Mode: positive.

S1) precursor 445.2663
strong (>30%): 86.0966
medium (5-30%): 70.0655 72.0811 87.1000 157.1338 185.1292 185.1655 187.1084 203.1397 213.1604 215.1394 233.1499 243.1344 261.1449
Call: Ion C20H37N4O7+, likely [M+H]+ of C20H36N4O7; structure open. Elutes at 2.1 min.
Fragment ions: 261.1449 = C11H21N2O5+ | 243.1344 = C11H19N2O4+ | 233.1499 = C10H21N2O4+ | 215.1394 = C10H19N2O3+ | 213.1604 = C11H21N2O2+ | 203.1397 = C9H19N2O3+ | 187.1084 = C8H15N2O3+ | 185.1655 = C10H21N2O+ | 185.1292 = C9H17N2O2+ | 157.1338 = C8H17N2O+ | 86.0966 = C5H12N+ | 72.0811 = C4H10N+ | 70.0655 = C4H8N+

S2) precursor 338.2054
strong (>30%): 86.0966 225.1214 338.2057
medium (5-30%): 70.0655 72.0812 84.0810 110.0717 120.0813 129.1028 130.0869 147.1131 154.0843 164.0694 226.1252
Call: Ion C15H29N3NaO4+, likely [M+Na]+ of C15H29N3O4; structure open. Elutes at 2.2 min.
Fragment ions: 338.2057 = C15H29N3NaO4+ (precursor) | 225.1214 = C9H18N2NaO3+ | 164.0694 = C7H11NNaO2+ | 154.0843 = C6H13NNaO2+ | 147.1131 = C6H15N2O2+ | 130.0869 = C6H12NO2+ | 129.1028 = C6H13N2O+ | 120.0813 = C8H10N+ | 110.0717 = C5H8N3+ | 86.0966 = C5H12N+ | 84.0810 = C5H10N+ | 72.0812 = C4H10N+ | 70.0655 = C4H8N+

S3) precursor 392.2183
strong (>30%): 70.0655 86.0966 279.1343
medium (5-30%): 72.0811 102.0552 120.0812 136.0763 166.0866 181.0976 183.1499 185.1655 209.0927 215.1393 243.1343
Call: Ion C20H30N3O5+, likely [M+H]+ of C20H29N3O5; structure open. Elutes at 2.0 min.
Ranked candidates for C20H29N3O5 [M+H]+: Leu-Pro-Tyr, CC(C)CC(N)C(=O)N1CCCC1C(=O)NC(Cc1ccc(O)cc1)C(=O)O 0.06 | Ile-Pro-Tyr, CCC(C)C(N)C(=O)N1CCCC1C(=O)NC(Cc1ccc(O)cc1)C(=O)O 0.03 | Leu-Tyr-Pro, CC(C)CC(N)C(=O)NC(Cc1ccc(O)cc1)C(=O)N1CCCC1C(=O)O 0.03 | not listed 0.88
Fragment ions: 279.1343 = C14H19N2O4+ | 243.1343 = C11H19N2O4+ | 215.1393 = C10H19N2O3+ | 209.0927 = C10H13N2O3+ | 185.1655 = C10H21N2O+ | 183.1499 = C10H19N2O+ | 181.0976 = C9H13N2O2+ | 166.0866 = C9H12NO2+ | 136.0763 = C8H10NO+ | 120.0812 = C8H10N+ | 102.0552 = C4H8NO2+ | 86.0966 = C5H12N+ | 72.0811 = C4H10N+ | 70.0655 = C4H8N+

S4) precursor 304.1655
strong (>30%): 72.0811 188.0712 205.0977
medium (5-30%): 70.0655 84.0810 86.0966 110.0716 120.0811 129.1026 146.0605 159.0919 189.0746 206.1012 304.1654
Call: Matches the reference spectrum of Val-trp. Formula C16H21N3O3, ion [M+H]+, structure CC(C)C(N)C(=O)NC(Cc1c[nH]c2ccccc12)C(=O)O. No standard was run, so an isomer is possible. Elutes at 2.0 min.
Fragment ions: 304.1654 = C16H22N3O3+ (precursor) | 205.0977 = C11H13N2O2+ | 188.0712 = C11H10NO2+ | 159.0919 = C10H11N2+ tryptophan immonium | 146.0605 = C9H8NO+ | 129.1026 = C6H13N2O+ | 120.0811 = C8H10N+ | 110.0716 = C5H8N3+ | 86.0966 = C5H12N+ | 84.0810 = C5H10N+ | 72.0811 = C4H10N+ valine immonium | 70.0655 = C4H8N+

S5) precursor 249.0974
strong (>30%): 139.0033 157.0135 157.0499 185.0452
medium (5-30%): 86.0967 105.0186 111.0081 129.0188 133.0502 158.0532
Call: Ion C10H17O7+, likely [M+H]+ of C10H16O7; structure open. Elutes at 2.3 min.
Ranked candidates for C10H16O7 [M+H]+: 5-ethoxy-3-ethoxycarbonyl-3-hydroxy-5-oxopentanoic acid, CCOC(=O)CC(O)(CC(=O)O)C(=O)OCC 0.30 | CCOC(=O)CC(O)(CC(=O)OCC)C(=O)O 0.29 | 2-ethoxy-2-(2-ethoxy-2-oxoethyl)butanedioic acid, CCOC(=O)CC(CC(=O)O)(OCC)C(=O)O 0.05 | not listed 0.36
Fragment ions: 185.0452 = C8H9O5+ | 157.0499 = C7H9O4+ | 133.0502 = C5H9O4+ | 129.0188 = C5H5O4+ | 111.0081 = C5H3O3+ | 105.0186 = C3H5O4+

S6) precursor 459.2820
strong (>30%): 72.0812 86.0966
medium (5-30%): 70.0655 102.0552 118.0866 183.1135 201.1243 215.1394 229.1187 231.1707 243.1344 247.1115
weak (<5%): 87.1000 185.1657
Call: Ion C21H39N4O7+, likely [M+H]+ of C21H38N4O7; structure open. Likely class: Polypeptides. Elutes at 2.2 min.
Ranked candidates for C21H38N4O7 [M+H]+: CC(C)CC(NC(=O)C(NC(=O)C(N)CCC(=O)O)C(C)C)C(=O)NC(C(=O)O)C(C)C (in silico) 0.16 | not listed 0.84
Fragment ions: 247.1115 = C18H15O+ | 243.1344 = C11H19N2O4+ | 231.1707 = C11H23N2O3+ | 229.1187 = C10H17N2O4+ | 215.1394 = C10H19N2O3+ | 201.1243 = C9H17N2O3+ | 185.1657 = C10H21N2O+ | 183.1135 = C9H15N2O2+ | 118.0866 = C5H12NO2+ | 102.0552 = C4H8NO2+ | 86.0966 = C5H12N+ | 72.0812 = C4H10N+ | 70.0655 = C4H8N+

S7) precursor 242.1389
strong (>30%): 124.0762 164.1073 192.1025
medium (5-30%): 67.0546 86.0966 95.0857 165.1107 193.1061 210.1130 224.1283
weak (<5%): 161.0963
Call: Ion C12H20NO4+, likely [M+H]+ of C12H19NO4; structure open. Elutes at 2.5 min.
Fragment ions: 224.1283 = C12H18NO3+ | 210.1130 = C11H16NO3+ | 192.1025 = C11H14NO2+ | 164.1073 = C10H14NO+ | 161.0963 = C11H13O+ | 124.0762 = C7H10NO+ | 95.0857 = C7H11+ | 86.0966 = C5H12N+ | 67.0546 = C5H7+

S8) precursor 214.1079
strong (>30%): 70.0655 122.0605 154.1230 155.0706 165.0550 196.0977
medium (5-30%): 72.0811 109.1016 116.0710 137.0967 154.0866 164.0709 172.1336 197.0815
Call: Ion C10H16NO4+, likely [M+H]+ of C10H15NO4; structure open. Elutes at 2.1 min.
Fragment ions: 197.0815 = C10H13O4+ | 196.0977 = C10H14NO3+ | 165.0550 = C9H9O3+ | 164.0709 = C9H10NO2+ | 155.0706 = C8H11O3+ | 154.0866 = C8H12NO2+ | 137.0967 = C9H13O+ | 122.0605 = C7H8NO+ | 116.0710 = C5H10NO2+ | 109.1016 = C8H13+ | 72.0811 = C4H10N+ | 70.0655 = C4H8N+

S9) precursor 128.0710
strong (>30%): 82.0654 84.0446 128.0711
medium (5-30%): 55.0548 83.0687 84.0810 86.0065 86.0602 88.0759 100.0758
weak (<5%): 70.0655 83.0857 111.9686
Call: Composition C6H10NO2+; not identified further. Elutes at 2.5 min.
Ranked candidates for C6H11NO3 [M+H-H2O]+: Allysine, NC(CCCC=O)C(=O)O 0.07 | 5-oxo-norleucine, CC(=O)CCC(N)C(=O)O 0.04 | 4-amino-5-oxohexanoic acid, CC(=O)C(N)CCC(=O)O 0.04 | not listed 0.85
Fragment ions: 128.0711 = C6H10NO2+ (precursor) | 100.0758 = C5H10NO+ | 86.0602 = C4H8NO+ | 84.0810 = C5H10N+ | 84.0446 = C4H6NO+ | 82.0654 = C5H8N+ | 70.0655 = C4H8N+ | 55.0548 = C4H7+

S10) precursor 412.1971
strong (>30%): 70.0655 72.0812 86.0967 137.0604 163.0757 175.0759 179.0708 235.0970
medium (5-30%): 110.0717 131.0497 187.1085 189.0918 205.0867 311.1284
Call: Composition C20H30NO8+; not identified further. Elutes at 2.0 min.
Fragment ions: 311.1284 = C19H19O4+ | 235.0970 = C13H15O4+ | 205.0867 = C12H13O3+ | 189.0918 = C12H13O2+ | 179.0708 = C10H11O3+ | 175.0759 = C11H11O2+ | 163.0757 = C10H11O2+ | 137.0604 = C8H9O2+ | 131.0497 = C9H7O+

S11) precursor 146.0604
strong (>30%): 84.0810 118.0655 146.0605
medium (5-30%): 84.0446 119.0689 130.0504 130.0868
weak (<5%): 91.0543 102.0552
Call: Composition C9H8NO+; not identified further. Elutes at 2.5 min.
Fragment ions: 146.0605 = C9H8NO+ (precursor) | 118.0655 = C8H8N+ | 91.0543 = C7H7+

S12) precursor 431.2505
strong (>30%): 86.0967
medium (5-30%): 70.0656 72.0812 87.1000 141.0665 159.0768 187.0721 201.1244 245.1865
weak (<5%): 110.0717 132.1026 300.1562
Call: Ion C19H35N4O7+, likely [M+H]+ of C19H34N4O7; structure open. Elutes at 2.3 min.
Fragment ions: 300.1562 = C13H22N3O5+ | 245.1865 = C12H25N2O3+ | 201.1244 = C9H17N2O3+ | 187.0721 = C7H11N2O4+ | 159.0768 = C6H11N2O3+ | 141.0665 = C6H9N2O2+ | 132.1026 = C6H14NO2+ | 110.0717 = C5H8N3+ | 86.0967 = C5H12N+ | 72.0812 = C4H10N+ | 70.0656 = C4H8N+

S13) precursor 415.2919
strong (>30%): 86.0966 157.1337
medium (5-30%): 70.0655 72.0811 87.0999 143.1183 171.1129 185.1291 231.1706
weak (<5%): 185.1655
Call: Ion C20H39N4O5+, likely [M+H]+ of C20H38N4O5; structure open. Elutes at 2.4 min.
Ranked candidates for C20H38N4O5 [M+H]+: CCC(C)C(NC(=O)C(NC(=O)C(NC(=O)C(C)N)C(C)CC)C(C)C)C(=O)O (in silico) 0.07 | CCC(C)C(NC(=O)C(C)N)C(=O)NC(C(=O)NC(CC(C)C)C(=O)O)C(C)C (in silico) 0.03 | not listed 0.90
Fragment ions: 231.1706 = C11H23N2O3+ | 185.1655 = C10H21N2O+ | 185.1291 = C9H17N2O2+ | 171.1129 = C8H15N2O2+ | 157.1337 = C8H17N2O+ | 143.1183 = C7H15N2O+ | 86.0966 = C5H12N+ | 72.0811 = C4H10N+ | 70.0655 = C4H8N+

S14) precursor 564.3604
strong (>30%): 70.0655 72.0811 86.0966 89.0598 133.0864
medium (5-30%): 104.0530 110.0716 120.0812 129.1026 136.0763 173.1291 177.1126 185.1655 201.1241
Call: Composition C24H54NO13+; not identified further. Elutes at 2.4 min.
Fragment ions: 177.1126 = C8H17O4+ | 133.0864 = C6H13O3+ | 89.0598 = C4H9O2+

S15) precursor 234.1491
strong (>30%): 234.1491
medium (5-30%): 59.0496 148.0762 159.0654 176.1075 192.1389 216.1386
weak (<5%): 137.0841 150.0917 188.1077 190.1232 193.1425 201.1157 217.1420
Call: Composition C14H20NO2+; not identified further. Elutes at 2.5 min.
Fragment ions: 234.1491 = C14H20NO2+ (precursor) | 216.1386 = C14H18NO+ | 201.1157 = C13H15NO+• | 192.1389 = C12H18NO+ | 190.1232 = C12H16NO+ | 188.1077 = C12H14NO+ | 176.1075 = C11H14NO+ | 150.0917 = C9H12NO+ | 148.0762 = C9H10NO+ | 137.0841 = C8H11NO+• | 59.0496 = C3H7O+

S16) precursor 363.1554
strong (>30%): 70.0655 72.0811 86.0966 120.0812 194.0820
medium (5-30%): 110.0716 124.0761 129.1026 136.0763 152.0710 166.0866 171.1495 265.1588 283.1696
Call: Best ion formula, uncertain: C18H23N2O6+. Elutes at 2.4 min.
Fragment ions: 194.0820 = C10H12NO3+ | 166.0866 = C9H12NO2+ | 152.0710 = C8H10NO2+ | 136.0763 = C8H10NO+ | 129.1026 = C6H13N2O+ | 124.0761 = C7H10NO+ | 120.0812 = C8H10N+ | 86.0966 = C5H12N+ | 72.0811 = C4H10N+ | 70.0655 = C4H8N+

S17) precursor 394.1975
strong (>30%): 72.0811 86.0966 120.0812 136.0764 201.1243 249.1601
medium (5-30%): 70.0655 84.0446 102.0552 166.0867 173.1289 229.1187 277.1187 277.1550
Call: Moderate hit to Glu-Val-Phe, CC(C)C(NC(=O)C(N)CCC(=O)O)C(=O)NC(Cc1ccccc1)C(=O)O; C19H27N3O6 as [M+H]+. The formula is firmer than the structure. Elutes at 2.2 min.
Fragment ions: 229.1187 = C10H17N2O4+ | 201.1243 = C9H17N2O3+ | 166.0867 = C9H12NO2+ | 136.0764 = C8H10NO+ | 120.0812 = C8H10N+ | 102.0552 = C4H8NO2+ | 86.0966 = C5H12N+ | 84.0446 = C4H6NO+ | 72.0811 = C4H10N+ | 70.0655 = C4H8N+

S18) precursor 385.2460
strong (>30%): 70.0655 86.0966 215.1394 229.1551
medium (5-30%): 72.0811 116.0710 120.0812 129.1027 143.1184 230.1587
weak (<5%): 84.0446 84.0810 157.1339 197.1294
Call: Ion C18H33N4O5+, likely [M+H]+ of C18H32N4O5; structure open. Elutes at 2.1 min.
Fragment ions: 229.1551 = C11H21N2O3+ | 215.1394 = C10H19N2O3+ | 197.1294 = C10H17N2O2+ | 157.1339 = C8H17N2O+ | 143.1184 = C7H15N2O+ | 129.1027 = C6H13N2O+ | 120.0812 = C8H10N+ | 116.0710 = C5H10NO2+ | 86.0966 = C5H12N+ | 84.0810 = C5H10N+ | 84.0446 = C4H6NO+ | 72.0811 = C4H10N+ | 70.0655 = C4H8N+

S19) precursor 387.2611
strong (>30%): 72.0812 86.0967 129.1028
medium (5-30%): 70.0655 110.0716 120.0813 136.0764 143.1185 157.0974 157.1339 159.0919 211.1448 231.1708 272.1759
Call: Ion C18H35N4O5+, likely [M+H]+ of C18H34N4O5; structure open. Likely class: Polypeptides. Elutes at 2.2 min.
Ranked candidates for C18H34N4O5 [M+H]+: CCC(C)C(NC(=O)C(NC(=O)C(NC(=O)CN)C(C)C)C(C)C)C(=O)O (in silico) 0.08 | CC(C)CC(NC(=O)C(NC(=O)C(NC(=O)CN)C(C)C)C(C)C)C(=O)O (in silico) 0.03 | not listed 0.89
Fragment ions: 272.1759 = C16H22N3O+ | 231.1708 = C11H23N2O3+ | 211.1448 = C11H19N2O2+ | 159.0919 = C10H11N2+ | 157.1339 = C8H17N2O+ | 157.0974 = C7H13N2O2+ | 143.1185 = C7H15N2O+ | 136.0764 = C8H10NO+ | 129.1028 = C6H13N2O+ | 120.0813 = C8H10N+ | 110.0716 = C5H8N3+ | 86.0967 = C5H12N+ | 72.0812 = C4H10N+ | 70.0655 = C4H8N+

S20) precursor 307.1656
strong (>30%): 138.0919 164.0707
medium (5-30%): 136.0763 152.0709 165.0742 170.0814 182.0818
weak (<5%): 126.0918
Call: Composition C16H23N2O4+; not identified further. Elutes at 2.5 min.
Fragment ions: 182.0818 = C9H12NO3+ | 170.0814 = C8H12NO3+ | 164.0707 = C9H10NO2+ | 152.0709 = C8H10NO2+ | 138.0919 = C8H12NO+ | 136.0763 = C8H10NO+ | 126.0918 = C7H12NO+

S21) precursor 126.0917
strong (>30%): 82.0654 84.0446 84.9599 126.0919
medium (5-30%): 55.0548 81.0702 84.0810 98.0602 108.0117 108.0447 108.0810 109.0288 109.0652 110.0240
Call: Composition C7H12NO+; not identified further. Elutes at 2.0 min.
Fragment ions: 126.0919 = C7H12NO+ (precursor) | 109.0652 = C7H9O+ | 108.0810 = C7H10N+ | 98.0602 = C5H8NO+ | 84.0810 = C5H10N+ | 84.0446 = C4H6NO+ | 82.0654 = C5H8N+ | 81.0702 = C6H9+ | 55.0548 = C4H7+

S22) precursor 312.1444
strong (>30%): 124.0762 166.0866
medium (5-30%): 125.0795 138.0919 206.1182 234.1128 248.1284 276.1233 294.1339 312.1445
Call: Composition C15H22NO6+; not identified further. Elutes at 2.6 min.
Fragment ions: 312.1445 = C15H22NO6+ (precursor) | 294.1339 = C15H20NO5+ | 276.1233 = C15H18NO4+ | 248.1284 = C14H18NO3+ | 234.1128 = C13H16NO3+ | 206.1182 = C12H16NO2+ | 166.0866 = C9H12NO2+ | 138.0919 = C8H12NO+ | 124.0762 = C7H10NO+

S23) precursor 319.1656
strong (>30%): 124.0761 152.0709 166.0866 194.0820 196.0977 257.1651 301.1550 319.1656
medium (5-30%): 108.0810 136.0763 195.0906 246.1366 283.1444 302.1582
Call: Ion C17H23N2O4+, likely [M+H]+ of C17H22N2O4; structure open. Elutes at 2.5 min.
Fragment ions: 319.1656 = C17H23N2O4+ (precursor) | 301.1550 = C17H21N2O3+ | 283.1444 = C17H19N2O2+ | 257.1651 = C16H21N2O+ | 246.1366 = C14H18N2O2+• | 196.0977 = C10H14NO3+ | 194.0820 = C10H12NO3+ | 166.0866 = C9H12NO2+ | 152.0709 = C8H10NO2+ | 136.0763 = C8H10NO+ | 124.0761 = C7H10NO+ | 108.0810 = C7H10N+

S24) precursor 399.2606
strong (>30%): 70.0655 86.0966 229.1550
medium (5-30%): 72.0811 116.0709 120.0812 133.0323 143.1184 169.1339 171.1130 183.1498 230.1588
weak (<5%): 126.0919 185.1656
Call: Ion C19H35N4O5+, likely [M+H]+ of C19H34N4O5; structure open. Elutes at 2.4 min.
Ranked candidates for C19H34N4O5 [M+H]+: CCC(C)C(NC(=O)CN)C(=O)NC(C(=O)N1CCCC1C(=O)O)C(C)CC (in silico) 0.07 | CCC(C)C(NC(=O)CN)C(=O)NC(CC(C)C)C(=O)N1CCCC1C(=O)O (in silico) 0.06 | not listed 0.87
Fragment ions: 229.1550 = C11H21N2O3+ | 185.1656 = C10H21N2O+ | 183.1498 = C10H19N2O+ | 171.1130 = C8H15N2O2+ | 169.1339 = C9H17N2O+ | 143.1184 = C7H15N2O+ | 126.0919 = C7H12NO+ | 120.0812 = C8H10N+ | 116.0709 = C5H10NO2+ | 86.0966 = C5H12N+ | 72.0811 = C4H10N+ | 70.0655 = C4H8N+

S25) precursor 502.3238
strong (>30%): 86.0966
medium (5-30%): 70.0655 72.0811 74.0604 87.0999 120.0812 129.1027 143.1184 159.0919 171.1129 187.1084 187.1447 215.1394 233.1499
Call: Ion C23H44N5O7+, likely [M+H]+ of C23H43N5O7; structure open. Elutes at 2.6 min.
Fragment ions: 233.1499 = C10H21N2O4+ | 215.1394 = C10H19N2O3+ | 187.1447 = C9H19N2O2+ | 187.1084 = C8H15N2O3+ | 171.1129 = C8H15N2O2+ | 159.0919 = C10H11N2+ | 143.1184 = C7H15N2O+ | 129.1027 = C6H13N2O+ | 120.0812 = C8H10N+ | 86.0966 = C5H12N+ | 74.0604 = C3H8NO+ | 72.0811 = C4H10N+ | 70.0655 = C4H8N+

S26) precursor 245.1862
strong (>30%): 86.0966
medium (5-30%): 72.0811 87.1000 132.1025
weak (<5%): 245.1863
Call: Putatively H-Leu-Ile-OH (C12H24N2O3, [M+H]+): O=C(O)C(NC(=O)C(N)CC(C)C)C(C)CC Stereochemistry is not determined. Elutes at 2.1 min.
Fragment ions: 245.1863 = C12H25N2O3+ (precursor) | 132.1025 = C6H14NO2+ | 86.0966 = C5H12N+ | 72.0811 = C4H10N+

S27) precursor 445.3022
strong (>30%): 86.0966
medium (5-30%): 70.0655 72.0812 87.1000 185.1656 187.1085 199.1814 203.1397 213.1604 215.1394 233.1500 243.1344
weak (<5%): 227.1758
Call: Ion C21H41N4O6+, likely [M+H]+ of C21H40N4O6; structure open. Elutes at 2.0 min.
Fragment ions: 243.1344 = C11H19N2O4+ | 233.1500 = C10H21N2O4+ | 227.1758 = C12H23N2O2+ | 215.1394 = C10H19N2O3+ | 213.1604 = C11H21N2O2+ | 203.1397 = C9H19N2O3+ | 199.1814 = C11H23N2O+ | 187.1085 = C8H15N2O3+ | 185.1656 = C10H21N2O+ | 86.0966 = C5H12N+ | 72.0812 = C4H10N+ | 70.0655 = C4H8N+

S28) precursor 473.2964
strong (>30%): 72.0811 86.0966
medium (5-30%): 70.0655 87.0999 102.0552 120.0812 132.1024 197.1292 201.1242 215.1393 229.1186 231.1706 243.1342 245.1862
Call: Ion C22H41N4O7+, likely [M+H]+ of C22H40N4O7; structure open. Elutes at 2.5 min.
Fragment ions: 245.1862 = C12H25N2O3+ | 243.1342 = C11H19N2O4+ | 231.1706 = C11H23N2O3+ | 229.1186 = C10H17N2O4+ | 215.1393 = C10H19N2O3+ | 201.1242 = C9H17N2O3+ | 197.1292 = C10H17N2O2+ | 132.1024 = C6H14NO2+ | 120.0812 = C8H10N+ | 102.0552 = C4H8NO2+ | 86.0966 = C5H12N+ | 72.0811 = C4H10N+ | 70.0655 = C4H8N+

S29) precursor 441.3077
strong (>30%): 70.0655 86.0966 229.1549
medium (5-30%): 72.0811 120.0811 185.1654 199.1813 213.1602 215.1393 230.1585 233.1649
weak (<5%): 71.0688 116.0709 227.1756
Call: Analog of diprotin A (CCC(C)C(N)C(=O)N1CCCC1C(=O)NC(C(=O)O)C(C)CC); mass difference +99.0684, +C5H9NO. So [M+H]+ of C22H40N4O5. Probably a valine-size residue added; the site is not known. The link is tentative. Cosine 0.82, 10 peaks. Elutes at 2.5 min.
Fragment ions: 229.1549 = C11H21N2O3+ | 215.1393 = C10H19N2O3+ | 185.1654 = C10H21N2O+ | 116.0709 = C5H10NO2+ | 86.0966 = C5H12N+ | 72.0811 = C4H10N+ | 70.0655 = C4H8N+

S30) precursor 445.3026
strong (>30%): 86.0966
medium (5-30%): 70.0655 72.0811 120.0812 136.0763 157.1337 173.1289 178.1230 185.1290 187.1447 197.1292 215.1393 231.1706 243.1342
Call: Ion C21H41N4O6+, likely [M+H]+ of C21H40N4O6; structure open. Elutes at 2.5 min.
Fragment ions: 243.1342 = C11H19N2O4+ | 231.1706 = C11H23N2O3+ | 215.1393 = C10H19N2O3+ | 197.1292 = C10H17N2O2+ | 187.1447 = C9H19N2O2+ | 185.1290 = C9H17N2O2+ | 178.1230 = C11H16NO+ | 173.1289 = C8H17N2O2+ | 157.1337 = C8H17N2O+ | 136.0763 = C8H10NO+ | 120.0812 = C8H10N+ | 86.0966 = C5H12N+ | 72.0811 = C4H10N+ | 70.0655 = C4H8N+

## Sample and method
Source: Mus musculus
Acquired on: Q Exactive
Sample metadata: material: feces
Title: ApoE hypoxia additional mice for 3D mouse manuscript
